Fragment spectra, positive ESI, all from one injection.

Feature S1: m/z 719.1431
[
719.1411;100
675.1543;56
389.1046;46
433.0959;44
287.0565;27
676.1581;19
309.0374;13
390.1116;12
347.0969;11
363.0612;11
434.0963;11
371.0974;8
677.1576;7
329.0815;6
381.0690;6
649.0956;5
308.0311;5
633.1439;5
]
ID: Fragments: 675.1543 C29H32NaO17+, 433.0959 C15H22NaO13+, 389.1046 C14H22NaO11+, 347.0969 C14H19O10+, 309.0374 C15H10NaO6+, 287.0565 C15H11O6+. Ion C30H32NaO19+, likely [M+Na]+ of C30H32O19; structure open. Likely class: Flavonoids. Estimated probability 0.96. RT = 230 s

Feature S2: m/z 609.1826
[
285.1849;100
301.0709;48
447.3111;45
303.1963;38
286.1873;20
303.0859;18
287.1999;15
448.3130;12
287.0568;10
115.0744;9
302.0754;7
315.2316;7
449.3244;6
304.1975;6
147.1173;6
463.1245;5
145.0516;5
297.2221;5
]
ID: Peaks explained: 303.1963 C19H27O3+, 303.0859 C16H15O6+, 301.0709 C16H13O6+, 285.1849 C19H25O2+. The ion is C28H33O15+. Estimated probability 0.97. RT = 247 s

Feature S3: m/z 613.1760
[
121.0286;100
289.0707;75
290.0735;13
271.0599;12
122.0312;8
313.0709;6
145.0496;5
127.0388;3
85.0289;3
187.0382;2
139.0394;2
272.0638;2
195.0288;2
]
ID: Assigned ions: 313.0709 C17H13O6+, 289.0707 C15H13O6+, 271.0599 C15H11O5+, 121.0286 C7H5O2+. The ion is C27H33O16+. Estimated probability 0.99. RT = 201 s

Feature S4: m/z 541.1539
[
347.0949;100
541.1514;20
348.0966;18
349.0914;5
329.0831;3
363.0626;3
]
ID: Fragments: 349.0914 C17H17O8+, 347.0949 C12H20NaO10+. Ion C22H30NaO14+, likely [M+Na]+ of C22H30O14; structure open. Estimated probability 0.99. RT = 180 s

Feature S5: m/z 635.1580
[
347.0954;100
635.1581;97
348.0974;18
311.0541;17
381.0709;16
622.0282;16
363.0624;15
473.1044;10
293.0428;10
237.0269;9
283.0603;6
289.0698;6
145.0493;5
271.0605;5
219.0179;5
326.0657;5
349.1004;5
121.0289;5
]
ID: Assigned ions: 473.1044 C21H22NaO11+, 347.0954 C12H20NaO10+, 293.0428 C15H10NaO5+. Ion C27H32NaO16+, likely [M+Na]+ of C27H32O16; structure open. Estimated probability 0.92. RT = 201 s.
Ranked candidates for C27H32O16 [M+Na]+: O=C1c2c(O)cc(O)cc2OC(c2ccc(O)cc2)C1OC1OC(CO)C(O)C(O)C1OC1OC(CO)C(O)C(O)C1O 0.06; OCC1OC(OC2C(OC3=Cc4c(O)cc(O)cc4OC3c3ccc(O)c(O)c3)OC(CO)C(O)C2O)C(O)C(O)C1O 0.05; something else 0.89

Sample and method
Source given for the study: food metagenome
MS platform: maXis
Preparation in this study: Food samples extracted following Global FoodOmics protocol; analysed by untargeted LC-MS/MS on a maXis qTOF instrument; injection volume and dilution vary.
Study design: A large collection of diverse food and beverage samples analysed by untargeted LC-MS/MS under the Global FoodOmics protocol. The data are used to build a food chemical inventory and molecular family trees (Qemistree). There is no experimental intervention.
Material: nasturtium
Method: dilution 1x
Project: GFOP - subsets - Qemistree
Tags: food, global foodomics
MassIVE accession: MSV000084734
